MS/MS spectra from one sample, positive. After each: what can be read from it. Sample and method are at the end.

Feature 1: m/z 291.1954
	67.0546; 43 = C5H7+
	79.0544; 37 = C6H7+
	81.0700; 81 = C6H9+
	93.0699; 64 = C7H9+
	95.0855; 89 = C7H11+
	107.0855; 61 = C8H11+
	109.0648; 78 = C7H9O+
	109.1011; 29 = C8H13+
	119.0855; 30 = C9H11+
	121.1011; 81
	123.0803; 50 = C8H11O+
	133.1010; 33 = C10H13+
	135.1167; 69
	149.0961; 50 = C10H13O+
	149.1324; 36
	159.1167; 31 = C12H15+
	273.1852; 29 = C18H25O2+
	291.1954; 100 = C18H27O3+ (precursor)
Result: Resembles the [M+H-H2O]+ spectrum of FA 18:3;O2 (m/z 293.2111); the precursor differs by -H2. That gives C18H27O3+. Treat the relationship as a lead only. Eluted at 5.3 min.

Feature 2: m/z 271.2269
	67.0546; 37 = C5H7+
	69.0701; 35 = C5H9+
	81.0701; 75 = C6H9+
	83.0857; 32 = C6H11+
	93.0699; 18 = C7H9+
	95.0855; 100 = C7H11+
	97.1013; 21 = C7H13+
	109.1012; 70 = C8H13+
	119.0856; 18 = C9H11+
	121.1011; 20
	123.1166; 28 = C9H15+
	131.0857; 21 = C10H11+
	133.1010; 20 = C10H13+
	145.1013; 22 = C11H13+
	159.1168; 23
	161.1326; 19
	175.1481; 24 = C13H19+
	189.1638; 18 = C14H21+
Result: Ion formula C16H31O3+; adduct and structure open. (p = 0.97). Eluted at 5.3 min.

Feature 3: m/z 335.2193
	55.0547; 20 = C4H7+
	57.0340; 30 = C3H5O+
	67.0546; 93 = C5H7+
	69.0702; 28 = C5H9+
	79.0544; 43 = C6H7+
	81.0700; 100 = C6H9+
	83.0857; 15 = C6H11+
	91.0543; 17 = C7H7+
	93.0699; 57 = C7H9+
	95.0855; 97 = C7H11+
	105.0699; 15 = C8H9+
	107.0855; 34 = C8H11+
	109.1012; 40 = C8H13+
	119.0855; 15 = C9H11+
	121.1012; 33
	123.1167; 13 = C9H15+
	135.1167; 20
	335.2195; 28 = C18H32NaO4+ (precursor)
Result: C18H32NaO4+; most likely C18H32O4 as [M+Na]+. No structure assigned. (p = 0.76). Eluted at 5.3 min.

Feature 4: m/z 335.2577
	55.0547; 19 = C4H7+
	57.0340; 23 = C3H5O+
	67.0546; 84 = C5H7+
	69.0702; 25 = C5H9+
	79.0544; 35 = C6H7+
	81.0700; 100 = C6H9+
	83.0856; 15 = C6H11+
	91.0542; 15 = C7H7+
	93.0699; 48 = C7H9+
	95.0855; 96 = C7H11+
	105.0699; 12 = C8H9+
	107.0855; 27 = C8H11+
	109.1011; 47 = C8H13+
	121.1011; 25
	123.1167; 17 = C9H15+
	133.1011; 11 = C10H13+
	135.1166; 15
	335.2584; 62 = C21H35O3+ (precursor)
Result: Ion formula C21H35O3+; adduct and structure open. (p = 1.00). Eluted at 5.3 min.

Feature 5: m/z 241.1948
	81.0700; 4 = C6H9+
	95.0855; 6 = C7H11+
	117.0698; 11 = C9H9+
	121.1011; 4
	129.0697; 7 = C10H9+
	131.0855; 14 = C10H11+
	133.1011; 7 = C10H13+
	143.0855; 7 = C11H11+
	145.1011; 14 = C11H13+
	147.1167; 6 = C11H15+
	157.1012; 12 = C12H13+
	159.1168; 38 = C12H15+
	171.1167; 24 = C13H15+
	173.1324; 24 = C13H17+
	185.1324; 24 = C14H17+
	199.1479; 22 = C15H19+
	213.1636; 7 = C16H21+
	241.1950; 100 = C18H25+ (precursor)
Result: Ion formula C18H25+; adduct and structure open. (p = 1.00). Eluted at 5.3 min.

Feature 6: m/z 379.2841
	67.0546; 58 = C5H7+
	69.0702; 20 = C5H9+
	79.0544; 20 = C6H7+
	81.0700; 100 = C6H9+
	83.0856; 23 = C6H11+
	93.0698; 30 = C7H9+
	95.0855; 97 = C7H11+
	97.1012; 20 = C7H13+
	107.0855; 25 = C8H11+
	109.1011; 52 = C8H13+
	121.1011; 46
	123.1166; 20 = C9H15+
	133.1011; 21 = C10H13+
	135.1168; 28
	145.1010; 21 = C11H13+
	161.1324; 32 = C12H17+
	343.2630; 67 = C23H35O2+
	361.2733; 35 = C23H37O3+
Result: Ion formula C23H39O4+; adduct and structure open. (p = 1.00). Eluted at 5.4 min.

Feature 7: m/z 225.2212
	55.0547; 15 = C4H7+
	57.0704; 10 = C4H9+
	67.0546; 47 = C5H7+
	69.0702; 46 = C5H9+
	71.0495; 4 = C4H7O+
	71.0859; 4 = C5H11+
	81.0700; 76 = C6H9+
	83.0857; 31 = C6H11+
	85.0649; 7 = C5H9O+
	95.0855; 100 = C7H11+
	97.1012; 15 = C7H13+
	99.0804; 5 = C6H11O+
	109.1012; 48 = C8H13+
	111.1168; 7 = C8H15+
	123.1168; 20 = C9H15+
	137.1324; 8 = C10H17+
	207.2106; 6 = C15H27+
	225.2212; 6 = C15H29O+ (precursor)
Result: Ion formula C15H29O+; adduct and structure open. (p = 1.00). Eluted at 5.3 min.

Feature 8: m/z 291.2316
	67.0546; 29 = C5H7+
	79.0544; 21 = C6H7+
	81.0700; 57 = C6H9+
	93.0699; 44 = C7H9+
	95.0855; 62 = C7H11+
	105.0699; 15 = C8H9+
	107.0855; 39 = C8H11+
	109.0648; 23 = C7H9O+
	109.1012; 27 = C8H13+
	119.0855; 17 = C9H11+
	121.1011; 69
	123.0803; 14 = C8H11O+
	133.1012; 17 = C10H13+
	135.1167; 54
	149.1324; 34 = C11H17+
	163.1481; 17 = C12H19+
	273.2214; 16 = C19H29O+
	291.2321; 100 = C19H31O2+ (precursor)
Result: Ion formula C19H31O2+; adduct and structure open. Likely class: Fatty Acyls. (p = 1.00). Eluted at 5.4 min.

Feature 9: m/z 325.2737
	55.0547; 22 = C4H7+
	57.0704; 25 = C4H9+
	67.0546; 40 = C5H7+
	69.0702; 46 = C5H9+
	81.0701; 88 = C6H9+
	83.0857; 45 = C6H11+
	93.0699; 25 = C7H9+
	95.0856; 100 = C7H11+
	97.0649; 16 = C6H9O+
	97.1012; 39 = C7H13+
	107.0856; 26 = C8H11+
	109.1012; 59 = C8H13+
	111.1168; 15 = C8H15+
	121.1011; 42
	123.1168; 25 = C9H15+
	135.1167; 36
	149.1324; 20 = C11H17+
	307.2628; 22 = C20H35O2+
Result: Ion formula C20H37O3+; adduct and structure open. (p = 1.00). Eluted at 5.4 min.

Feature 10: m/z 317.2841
	67.0546; 21 = C5H7+
	69.0702; 7 = C5H9+
	79.0544; 13 = C6H7+
	81.0700; 34 = C6H9+
	83.0856; 8 = C6H11+
	93.0699; 28 = C7H9+
	95.0855; 31 = C7H11+
	107.0855; 23 = C8H11+
	109.1012; 16 = C8H13+
	119.0855; 7 = C9H11+
	121.1012; 73
	123.1168; 7 = C9H15+
	133.1012; 7 = C10H13+
	135.1167; 51
	149.1325; 19 = C11H17+
	163.1481; 7 = C12H19+
	299.2731; 18 = C22H35+
	317.2835; 100 = C22H37O+ (precursor)
Result: Ion formula C22H37O+; adduct and structure open. (p = 1.00). Eluted at 5.3 min.

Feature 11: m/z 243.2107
	67.0545; 7 = C5H7+
	81.0700; 11 = C6H9+
	93.0698; 7 = C7H9+
	95.0855; 14 = C7H11+
	105.0698; 9 = C8H9+
	109.1011; 10 = C8H13+
	119.0855; 10 = C9H11+
	121.1011; 12
	131.0854; 11 = C10H11+
	133.1011; 15 = C10H13+
	135.1167; 13
	145.1011; 13 = C11H13+
	147.1167; 27 = C11H15+
	159.1168; 11 = C12H15+
	161.1324; 27 = C12H17+
	173.1324; 12 = C13H17+
	187.1481; 11 = C14H19+
	243.2106; 100 = C18H27+ (precursor)
Result: Ion formula C18H27+; adduct and structure open. (p = 1.00). Eluted at 5.2 min.

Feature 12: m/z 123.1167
	55.0547; 4
	57.0704; 3
	67.0546; 30 = C5H7+
	79.0544; 8 = C6H7+
	81.0700; 100 = C6H9+
	95.0855; 7 = C7H11+
	123.1168; 20 = C9H15+ (precursor)
Result: Ion formula C9H15+; adduct and structure open. (p = 1.00). Eluted at 5.3 min.

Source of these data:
Source given for the study: environmental samples
Mass spectrometer: Q Exactive
Method: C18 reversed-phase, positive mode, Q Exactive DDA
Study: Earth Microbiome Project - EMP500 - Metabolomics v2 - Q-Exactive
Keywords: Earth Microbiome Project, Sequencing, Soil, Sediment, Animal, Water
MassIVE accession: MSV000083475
